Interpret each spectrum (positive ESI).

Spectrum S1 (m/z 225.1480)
207.1379(10000) "C13H19O2+ (loss of H2O)"
225.1476(6562) "precursor"
111.0804(5786) "C7H11O+"
123.0803(4717) "C8H11O+"
139.0752(4050) "C8H11O2+ (loss of C5H10O)"
95.0492(3325) "C6H7O+"
97.0647(3269) "C6H9O+"
189.1269(3269) "C13H17O+ (loss of 2 H2O)"
109.0649(3125) "C7H9O+"
99.0441(2842) "C5H7O2+"
95.0855(2698) "C7H11+"
107.0857(2676) "C8H11+"
119.0856(2534) "C9H11+"
133.1008(2529) "C10H13+ (loss of C3H8O3)"
81.0700(2358) "C6H9+"
85.0648(2316) "C5H9O+"
137.0961(2213) "C9H13O+ (loss of C4H8O2)"
105.0699(2091) "C8H9+"
Assignment: C13H21O3+; most likely C13H20O3 as [M+H]+. No structure assigned. Confidence 0.75. RT 196 s.

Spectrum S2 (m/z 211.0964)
99.0440(10000) "C5H7O2+"
179.0701(7158) "C10H11O3+ (loss of CH4O)"
149.0597(6938) "C9H9O2+ (loss of C2H6O2)"
105.0334(4890) "C7H5O+"
211.0956(4492) "precursor"
193.1219(3728)
153.0909(3713) "C9H13O2+ (loss of C2H2O2)"
109.0648(3665) "C7H9O+"
193.0857(3589) "C11H13O3+ (loss of H2O)"
155.0337(3535) "C7H7O4+ (loss of C4H8)"
105.0696(3262) "C8H9+"
133.1010(3245) "C10H13+ (loss of CH2O4)"
135.0802(3108) "C9H11O+ (loss of C2H4O3)"
95.0855(3091) "C7H11+"
95.0490(2927) "C6H7O+"
93.0699(2820) "C7H9+"
123.0440(2766) "C7H7O2+ (loss of C4H8O2)"
123.0804(2700) "C8H11O+ (loss of C3H4O3)"
Assignment: Composition C11H15O4+; not identified further. Confidence 1.00. RT 197 s.

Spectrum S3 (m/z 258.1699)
95.0854(10000) "C7H11+"
121.1011(8193) "C9H13+"
181.1222(7246) "C11H17O2+ (loss of C2H7NO2)"
241.1431(5151) "C13H21O4+ (loss of NH3)"
101.0597(4976) "C5H9O2+"
129.0544(4685) "C6H9O3+"
139.1117(3630) "C9H15O+"
163.1117(3462) "C11H15O+ (loss of C2H9NO3)"
223.1328(3145) "C13H19O3+ (loss of H2O + NH3)"
183.1016(2725) "C10H15O3+ (loss of C3H9NO)"
186.0614(1350)
205.1222(1339) "C13H17O2+ (loss of 2 H2O + NH3)"
119.0856(1212) "C9H11+"
98.9753(1152)
165.0909(1086) "C10H13O2+ (loss of C3H11NO2)"
93.0697(980) "C7H9+"
145.1009(909) "C11H13+"
199.1321(903) "C11H19O3+ (loss of C2H5NO)"
Assignment: Composition C13H24NO4+; not identified further. Confidence 1.00. RT 198 s.

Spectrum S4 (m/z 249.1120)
249.1120(10000) "precursor"
159.0803(3220) "C11H11O+ (loss of C3H6O3)"
187.0751(2397) "C12H11O2+ (loss of C2H6O2)"
131.0854(1677) "C10H11+"
204.0779(1458) "C12H12O3+•"
189.0908(1220) "C12H13O2+ (loss of C2H4O2)"
129.0697(1068) "C10H9+"
161.0959(1001) "C11H13O+ (loss of C3H4O3)"
231.1015(989) "C14H15O3+ (loss of H2O)"
171.0801(754) "C12H11O+ (loss of C2H6O3)"
157.0648(706) "C11H9O+ (loss of C3H8O3)"
216.0780(533) "C13H12O3+•"
163.1116(455) "C11H15O+ (loss of C3H2O3)"
143.0853(455) "C11H11+"
170.0724(434) "C12H10O+•"
145.0647(410) "C10H9O+"
199.0750(391) "C13H11O2+ (loss of CH6O2)"
141.0697(390) "C11H9+"
Assignment: Composition C14H17O4+; not identified further. Confidence 1.00. RT 198 s.

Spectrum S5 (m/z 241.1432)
121.1011(10000) "C9H13+"
181.1221(9243) "C11H17O2+ (loss of C2H4O2)"
95.0855(7383) "C7H11+"
101.0596(6519) "C5H9O2+"
139.1116(4995) "C9H15O+"
163.1116(3994) "C11H15O+ (loss of C2H6O3)"
129.0545(3721) "C6H9O3+"
93.0698(2089) "C7H9+"
119.0853(2056) "C9H11+"
205.1222(2009) "C13H17O2+ (loss of 2 H2O)"
223.1325(1952) "C13H19O3+ (loss of H2O)"
99.0439(1534) "C5H7O2+"
241.1416(1517) "precursor"
107.0854(1372) "C8H11+"
135.1167(1277) "C10H15+"
145.1011(1185) "C11H13+ (loss of C2H8O4)"
97.0646(1113) "C6H9O+"
83.0492(963) "C5H7O+"
Assignment: Composition C13H21O4+; not identified further. Confidence 0.99. RT 199 s.

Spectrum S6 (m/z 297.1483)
133.0647(10000) "C9H9O+"
237.0910(6343) "C16H13O2+ (loss of C3H8O)"
279.1372(4751) "C19H19O2+ (loss of H2O)"
107.0491(4478) "C7H7O+"
211.0753(3496) "C14H11O2+ (loss of C5H10O)"
199.0752(3479) "C13H11O2+ (loss of C6H10O)"
131.0491(2756) "C9H7O+"
223.0755(1954) "C15H11O2+ (loss of C4H10O)"
132.0570(1727) "C9H8O+•"
99.0804(1713) "C6H11O+"
105.0699(1378) "C8H9+"
175.1119(1160) "C12H15O+"
81.0701(1060) "C6H9+"
133.1010(1015) "C10H13+"
193.1221(988) "C12H17O2+"
213.0908(906) "C14H13O2+ (loss of C5H8O)"
159.0804(869) "C11H11O+"
225.0910(834) "C15H13O2+ (loss of C4H8O)"
Assignment: Composition C19H21O3+; not identified further. Confidence 0.98. RT 200 s.

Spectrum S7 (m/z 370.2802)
103.0753(10000) "C5H11O2+"
117.0909(8022) "C6H13O2+"
115.0753(7432) "C6H11O2+"
353.2533(4790) "C17H37O7+ (loss of NH3)"
161.1170(3311) "C8H17O3+"
175.1327(1847) "C9H19O3+"
219.1589(1458)
101.0596(1169) "C5H9O2+"
237.1698(901) "C11H25O5+"
295.2109(684) "C14H31O6+ (loss of C3H9NO)"
99.0801(592) "C6H11O+"
179.1272(504) "C8H19O4+"
103.0389(439) "C4H7O3+"
87.0805(398)
89.0596(395)
101.0960(351)
233.1741(335)
97.0647(275)
Assignment: C17H40NO7+; most likely C17H36O7 as [M+NH4]+. No structure assigned. Likely class: Organooxygen compounds. Confidence 0.97. RT 201 s.

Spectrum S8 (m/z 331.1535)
151.0753(10000) "C9H11O2+"
137.0596(8491) "C8H9O2+"
227.1064(5503) "C15H15O2+"
255.1015(5063) "C16H15O3+ (loss of C3H8O2)"
331.1523(4985) "precursor"
189.0907(4839) "C12H13O2+"
287.1274(3840) "C17H19O4+ (loss of C2H4O)"
163.0753(3066) "C10H11O2+"
195.0803(2998) "C14H11O+"
253.1225(2576) "C17H17O2+ (loss of C2H6O3)"
285.1120(2290) "C17H17O4+ (loss of C2H6O)"
149.0597(2253) "C9H9O2+"
253.0864(2056) "C16H13O3+ (loss of C3H10O2)"
225.0910(1813) "C15H13O2+"
119.0491(1702) "C8H7O+"
161.0591(1660) "C10H9O2+"
223.0749(1658)
91.0542(1516) "C7H7+"
Assignment: Composition C19H23O5+; not identified further. Confidence 1.00. RT 205 s.

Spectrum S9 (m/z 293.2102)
99.0439(10000) "C5H7O2+"
123.0803(7988) "C8H11O+"
125.0960(7285) "C8H13O+"
107.0854(5645) "C8H11+"
147.1166(5205) "C11H15+"
109.1011(4817) "C8H13+"
149.0959(4717) "C10H13O+"
119.0854(4050) "C9H11+"
135.0803(3982) "C9H11O+"
109.0648(3884) "C7H9O+"
133.1011(3865) "C10H13+"
275.2002(3860) "C18H27O2+ (loss of H2O)"
293.2104(3860) "precursor"
95.0854(3848) "C7H11+"
127.1116(3757) "C8H15O+"
165.1273(3652) "C11H17O+"
93.0698(3608) "C7H9+"
105.0698(3562) "C8H9+"
Assignment: Composition C18H29O3+; not identified further. Confidence 1.00. RT 205 s.

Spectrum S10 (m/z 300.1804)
265.1431(10000) "C15H21O4+ (loss of H2O + NH3)"
223.1329(7393) "C13H19O3+ (loss of C2H7NO2)"
247.1325(5693) "C15H19O3+ (loss of 2 H2O + NH3)"
283.1528(4177) "C15H23O5+ (loss of NH3)"
205.1219(4155) "C13H17O2+ (loss of C2H9NO3)"
99.0441(3926) "C5H7O2+"
101.0594(2235) "C5H9O2+"
137.0958(1759) "C9H13O+"
229.1206(1107)
123.0806(1058) "C8H11O+"
187.1122(967) "C13H15O+"
95.0852(938) "C7H11+"
109.0644(851) "C7H9O+"
183.1023(834) "C10H15O3+"
163.1121(813) "C11H15O+"
129.0543(760) "C6H9O3+"
154.1225(731) "C9H16NO+"
165.0912(693) "C10H13O2+"
Assignment: Composition C15H26NO5+; not identified further. Confidence 1.00. RT 205 s.

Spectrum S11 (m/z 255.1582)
169.0858(10000) "C9H13O3+ (loss of C5H10O)"
141.0908(3992) "C8H13O2+"
123.0803(1697) "C8H11O+"
151.0753(1567) "C9H11O2+"
209.1533(1259) "C13H21O2+ (loss of CH2O2)"
95.0855(1102) "C7H11+"
255.1565(542) "precursor"
81.0699(333)
99.0439(313)
151.1116(304)
191.1422(287)
133.1012(232)
237.1477(206)
121.1010(180)
105.0697(159)
93.0698(154)
107.0856(153)
135.0801(149)
Assignment: Composition C14H23O4+; not identified further. Confidence 1.00. RT 209 s.

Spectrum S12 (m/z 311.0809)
311.0804(10000) "precursor"
156.0766(8379) "C6H10N3O2+"
156.0112(6001) "C6H6NO2S+"
108.0443(3425) "C6H6NO+"
245.1031(2040) "C12H13N4O2+ (loss of H2O2S)"
92.0493(1719) "C6H6N+"
218.0229(1404) "C6H8N3O4S+ (loss of C6H7N)"
155.0688(514)
173.0582(421)
230.0797(381)
154.0611(338) "C6H8N3O2+"
236.0336(287)
127.0500(263) "C5H7N2O2+"
110.0598(228) "C6H8NO+"
127.1117(107)
93.0574(92)
141.0538(84)
Assignment: Level 2: Sulfadimethoxine | C12H14N4O4S | [M+H]+ | COc1cc(NS(=O)(=O)c2ccc(N)cc2)nc(OC)n1. (Benzenoids / Benzene and substituted derivatives). RT 209 s.

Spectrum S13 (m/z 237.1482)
139.0751(10000) "C8H11O2+ (loss of C6H10O)"
237.1480(7656) "precursor"
151.0751(7305) "C9H11O2+ (loss of C5H10O)"
219.1377(3318) "C14H19O2+ (loss of H2O)"
99.0803(2695) "C6H11O+"
123.0802(2585) "C8H11O+"
127.1115(2487) "C8H15O+"
95.0854(1733) "C7H11+"
149.0960(1671) "C10H13O+ (loss of C4H8O2)"
93.0698(1134) "C7H9+"
137.0594(1124) "C8H9O2+"
121.1010(1028) "C9H13+"
173.1322(955) "C13H17+ (loss of CH2O2 + H2O)"
109.0646(859) "C7H9O+"
81.0699(819) "C6H9+"
131.0855(812) "C10H11+"
121.0646(809) "C8H9O+"
107.0854(717) "C8H11+"
Assignment: Composition C14H21O3+; not identified further. Confidence 1.00. RT 211 s.

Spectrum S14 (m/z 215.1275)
123.0803(10000) "C8H11O+ (loss of C3H8O3)"
151.0752(6587) "C9H11O2+ (loss of C2H8O2)"
157.1011(5786)
95.0853(3911) "C7H11+"
215.1267(3638) "precursor"
105.0697(3386) "C8H9+"
197.1320(3359)
145.1010(3132)
159.1169(2888)
173.1323(2759)
169.1010(2590)
173.0957(2380)
131.0854(2148) "C10H11+ (loss of CH8O4)"
101.0232(2101) "C4H5O3+"
81.0698(2053) "C6H9+"
144.0568(1559)
187.0752(1487)
159.0804(1447)
Assignment: C11H19O4+; most likely C11H18O4 as [M+H]+. No structure assigned. Confidence 0.93. RT 212 s.

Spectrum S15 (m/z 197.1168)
123.0802(10000) "C8H11O+ (loss of C3H6O2)"
151.0752(4971) "C9H11O2+ (loss of C2H6O)"
95.0854(2379) "C7H11+"
105.0697(2230) "C8H9+ (loss of C3H8O3)"
99.0439(776) "C5H7O2+ (loss of C6H10O)"
79.0543(692) "C6H7+"
133.0645(576) "C9H9O+ (loss of C2H8O2)"
109.0647(403) "C7H9O+ (loss of C4H8O2)"
197.1167(322) "precursor"
81.0699(291)
151.0397(224)
137.0594(179)
107.0855(172)
93.0698(157)
95.0489(148)
137.0959(111)
121.1010(109)
111.0803(104)
Assignment: Composition C11H17O3+; not identified further. Confidence 1.00. RT 212 s.

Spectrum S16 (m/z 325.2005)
325.1987(10000) "precursor"
167.0701(9082) "C9H11O3+"
99.0438(4685) "C5H7O2+"
209.1157(2944)
127.1114(2681) "C8H15O+"
123.0804(2313) "C8H11O+"
81.0699(2275) "C6H9+"
95.0854(2134) "C7H11+"
289.1794(2108) "C18H25O3+ (loss of 2 H2O)"
251.1622(1997)
125.0959(1969) "C8H13O+"
109.0647(1885) "C7H9O+"
307.1900(1796) "C18H27O4+ (loss of H2O)"
119.0857(1771) "C9H11+"
121.1011(1702) "C9H13+"
133.1007(1694) "C10H13+"
105.0695(1687) "C8H9+"
107.0855(1681) "C8H11+"
Assignment: Composition C18H29O5+; not identified further. Confidence 0.93. RT 212 s.

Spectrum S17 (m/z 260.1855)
142.1588(10000) "C9H20N+"
196.1333(4746) "C11H18NO2+ (loss of C2H8O2)"
214.1434(3008) "C11H20NO3+ (loss of C2H6O)"
188.1643(2969) "C10H22NO2+ (loss of C3H4O2)"
115.0862(922)
202.1680(904)
97.1011(753) "C7H13+"
107.0855(695) "C8H11+"
83.0857(618) "C6H11+"
105.0692(591) "C8H9+"
160.1202(588)
134.1040(545)
180.0322(510)
Assignment: Best ion formula, uncertain: C13H26NO4+. Likely class: Carboxylic acids and derivatives. Confidence 0.81. RT 213 s.

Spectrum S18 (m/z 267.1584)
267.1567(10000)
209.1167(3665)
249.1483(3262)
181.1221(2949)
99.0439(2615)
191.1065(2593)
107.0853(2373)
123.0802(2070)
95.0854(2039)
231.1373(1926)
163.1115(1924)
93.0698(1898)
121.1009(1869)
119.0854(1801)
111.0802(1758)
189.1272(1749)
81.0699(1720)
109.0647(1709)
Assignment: Unknown. RT 215 s.

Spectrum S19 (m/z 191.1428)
133.1009(10000) "C10H13+ (loss of C3H6O)"
191.1426(9570) "precursor"
173.1322(6265) "C13H17+ (loss of H2O)"
131.0853(2937) "C10H11+ (loss of C3H8O)"
121.1010(2739) "C9H13+ (loss of C4H6O)"
149.1322(2715) "C11H17+ (loss of C2H2O)"
107.0854(2671) "C8H11+ (loss of C5H8O)"
145.1009(2452) "C11H13+ (loss of C2H6O)"
105.0697(1718) "C8H9+ (loss of C5H10O)"
109.1011(1636) "C8H13+ (loss of C5H6O)"
119.0853(1632) "C9H11+ (loss of C4H8O)"
149.0960(1262) "C10H13O+ (loss of C3H6)"
147.1167(1148) "C11H15+ (loss of C2H4O)"
135.0801(1021) "C9H11O+ (loss of C4H8)"
163.1478(959) "C12H19+ (loss of CO)"
93.0697(948) "C7H9+ (loss of C6H10O)"
81.0699(939) "C6H9+"
158.1088(900)
Assignment: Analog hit: b-Caryophyllene oxide | C=C1CCC2OC2(C)CCC2C1CC2(C)C | [M+H]+ | delta -30.0470 | -C2H6. Formula C13H18O, [M+H]+. The scaffold is a hypothesis. RT 215 s.

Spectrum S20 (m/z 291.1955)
147.1166(10000) "C11H15+"
99.0439(6377) "C5H7O2+"
135.0802(4578) "C9H11O+"
291.1950(4226) "precursor"
109.1010(3757) "C8H13+"
145.1009(3672) "C11H13+"
137.0959(3596) "C9H13O+"
119.0854(3557) "C9H11+"
273.1842(3450) "C18H25O2+ (loss of H2O)"
163.1115(3391) "C11H15O+"
133.1009(3342) "C10H13+"
105.0697(2947) "C8H9+"
205.1220(2703) "C13H17O2+ (loss of C5H10O)"
215.1429(2408) "C15H19O+ (loss of C3H8O2)"
233.1531(2113) "C15H21O2+ (loss of C3H6O)"
109.0646(1910) "C7H9O+"
123.0803(1803) "C8H11O+"
107.0854(1768) "C8H11+"
Assignment: Composition C18H27O3+; not identified further. Confidence 1.00. RT 216 s.

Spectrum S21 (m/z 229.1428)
229.1426(10000) "precursor"
121.1010(1929) "C9H13+"
93.0698(1317) "C7H9+"
139.1115(1075) "C9H15O+ (loss of C3H6O3)"
109.1010(1002) "C8H13+"
81.0699(913) "C6H9+"
97.1011(775) "C7H13+"
95.0857(672) "C7H11+"
97.0647(656) "C6H9O+"
169.1005(381)
79.0541(373) "C6H7+"
83.0489(325) "C5H7O+"
107.0852(320) "C8H11+"
183.1164(281)
143.0851(249) "C11H11+ (loss of CH10O4)"
119.0853(247) "C9H11+"
105.0693(237) "C8H9+"
187.1107(235)
Assignment: Composition C12H21O4+; not identified further. Confidence 0.97. RT 217 s.

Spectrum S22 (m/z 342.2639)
342.2634(10000) "precursor"
123.1166(3203) "C9H15+"
140.1432(1526) "C9H18N+"
81.0699(1525) "C6H9+"
84.0808(686) "C5H10N+"
95.0855(323) "C7H11+"
154.1225(214) "C9H16NO+"
203.1270(209) "C10H19O4+"
139.1114(178) "C9H15O+"
121.1011(134) "C9H13+"
93.0697(114)
101.0596(105)
119.0852(96)
137.0959(92)
95.0487(88)
121.0651(83)
79.0539(77)
107.0850(74)
Assignment: Composition C19H36NO4+; not identified further. Likely class: Fatty Acyls. Confidence 1.00. RT 218 s.

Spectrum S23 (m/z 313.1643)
125.0959(10000) "C8H13O+"
97.1011(8521) "C7H13+"
125.0596(6904) "C7H9O2+"
189.1118(6523) "C9H17O4+"
97.0647(5435) "C6H9O+"
295.1538(4309) "C16H23O5+ (loss of H2O)"
169.0857(3264) "C9H13O3+"
107.0854(2830) "C8H11+"
79.0543(2822) "C6H7+"
313.1635(2815) "precursor"
81.0700(2534) "C6H9+"
83.0855(2534) "C6H11+"
277.1440(1949) "C16H21O4+ (loss of 2 H2O)"
143.0699(1924) "C7H11O3+"
153.0908(1808) "C9H13O2+"
249.1484(1710) "C15H21O3+ (loss of CH2O2 + H2O)"
141.0909(1464) "C8H13O2+"
135.0803(1250) "C9H11O+"
Assignment: Composition C16H25O6+; not identified further. Confidence 0.98. RT 219 s.

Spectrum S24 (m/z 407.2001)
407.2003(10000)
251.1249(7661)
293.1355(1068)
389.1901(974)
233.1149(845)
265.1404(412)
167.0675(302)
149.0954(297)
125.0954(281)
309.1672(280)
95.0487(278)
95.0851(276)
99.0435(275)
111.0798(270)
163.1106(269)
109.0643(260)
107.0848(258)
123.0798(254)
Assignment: Not annotated. RT 219 s.

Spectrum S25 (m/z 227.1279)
163.1116(10000) "C11H15O+ (loss of CH2O2 + H2O)"
227.1268(9062) "precursor"
183.1015(6665) "C10H15O3+ (loss of C2H4O)"
191.1064(5903) "C12H15O2+ (loss of 2 H2O)"
145.1009(5566) "C11H13+ (loss of CH6O4)"
95.0490(5161) "C6H7O+"
107.0854(5015) "C8H11+"
123.0802(4070) "C8H11O+"
125.0961(3916) "C8H13O+"
93.0698(3721) "C7H9+"
173.0956(3616) "C12H13O+ (loss of 3 H2O)"
167.1064(3491) "C10H15O2+ (loss of C2H4O2)"
85.0648(3345) "C5H9O+"
121.1011(3269) "C9H13+"
121.0645(3083) "C8H9O+"
135.1166(2761) "C10H15+ (loss of C2H4O4)"
119.0856(2737) "C9H11+"
105.0696(2502) "C8H9+"
Assignment: Composition C12H19O4+; not identified further. Confidence 1.00. RT 221 s.

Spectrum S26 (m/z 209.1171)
135.1165(10000) "C10H15+ (loss of C2H2O3)"
95.0854(9937) "C7H11+"
93.0698(9736) "C7H9+"
163.1115(9277) "C11H15O+ (loss of CH2O2)"
107.0854(8999) "C8H11+"
145.1009(7769) "C11H13+ (loss of CH2O2 + H2O)"
79.0543(5708) "C6H7+"
81.0699(5068) "C6H9+"
139.1115(4839) "C9H15O+ (loss of C3H2O2)"
121.1010(3931) "C9H13+ (loss of C3H4O3)"
151.1115(3796) "C10H15O+ (loss of C2H2O2)"
121.0646(3782) "C8H9O+ (loss of C4H8O2)"
119.0853(3013) "C9H11+ (loss of C3H6O3)"
133.1009(2866) "C10H13+ (loss of C2H4O3)"
123.0802(2720) "C8H11O+ (loss of C4H6O2)"
105.0697(2507) "C8H9+"
95.0490(2505) "C6H7O+"
107.0490(2482) "C7H7O+"
Assignment: Composition C12H17O3+; not identified further. Confidence 1.00. RT 222 s.

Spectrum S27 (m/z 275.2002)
189.1271(10000) "C13H17O+ (loss of C5H10O)"
275.2000(3516) "precursor"
147.1167(1639) "C11H15+"
257.1897(1292) "C18H25O+ (loss of H2O)"
171.1167(1281) "C13H15+"
119.0854(1256) "C9H11+"
145.1009(1138) "C11H13+"
217.1587(1023) "C15H21O+ (loss of C3H6O)"
131.0854(952) "C10H11+"
177.1273(913) "C12H17O+ (loss of C6H10O)"
107.0854(912) "C8H11+"
105.0698(824) "C8H9+"
133.1011(778) "C10H13+"
93.0699(699) "C7H9+"
159.1166(663) "C12H15+"
135.0805(655) "C9H11O+"
147.0803(641) "C10H11O+"
109.0647(635) "C7H9O+"
Assignment: Composition C18H27O2+; not identified further. Confidence 1.00. RT 223 s.

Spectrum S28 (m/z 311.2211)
125.0959(10000) "C8H13O+"
107.0854(6157) "C8H11+"
109.1011(6025) "C8H13+"
127.1116(5625) "C8H15O+"
193.1585(4114) "C13H21O+"
99.0803(3867) "C6H11O+"
293.2105(3818) "C18H29O3+ (loss of H2O)"
275.2002(3701) "C18H27O2+ (loss of 2 H2O)"
175.1479(3542) "C13H19+"
123.0802(3467) "C8H11O+"
189.1272(3379)
93.0698(3286) "C7H9+"
151.1115(3213) "C10H15O+"
211.1689(3062) "C13H23O2+"
105.0698(2749) "C8H9+"
155.1064(2686) "C9H15O2+"
99.0439(2488) "C5H7O2+"
149.0960(2460) "C10H13O+"
Assignment: Composition C18H31O4+; not identified further. Confidence 1.00. RT 224 s.

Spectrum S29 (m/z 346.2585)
211.1689(10000) "C13H23O2+"
311.2211(8828) "C18H31O4+ (loss of H2O + NH3)"
193.1584(8467)
293.2106(5269) "C18H29O3+ (loss of 2 H2O + NH3)"
127.1115(5205) "C8H15O+"
275.2004(4741) "C18H27O2+ (loss of H9NO3)"
175.1480(4299) "C13H19+"
107.0854(4209) "C8H11+"
155.1064(4060) "C9H15O2+"
189.1272(3242) "C13H17O+"
109.1011(2905) "C8H13+"
123.0803(2747) "C8H11O+"
105.0698(2590) "C8H9+"
125.0960(2407) "C8H13O+"
165.1271(2003) "C11H17O+"
151.1114(1992) "C10H15O+"
133.1010(1716) "C10H13+"
257.1896(1688) "C18H25O+ (loss of H11NO4)"
Assignment: C18H36NO5+; most likely C18H32O5 as [M+NH4]+. No structure assigned. Confidence 0.91. RT 227 s.

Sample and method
Species named by the depositors: Homo sapiens
Acquired on: Q Exactive
Study design: Surface swabs from homes were collected with ethanol-moistened swabs and extracted with ethanol to characterise the chemistry of the indoor human habitat. Runs are swab samples from surfaces plus solvent blanks.
Preparation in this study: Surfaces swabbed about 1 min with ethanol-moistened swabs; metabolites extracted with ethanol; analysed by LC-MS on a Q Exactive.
Material: surface swab
Setting: house
Extract: ethanol
Dataset: Homechem LCMS data
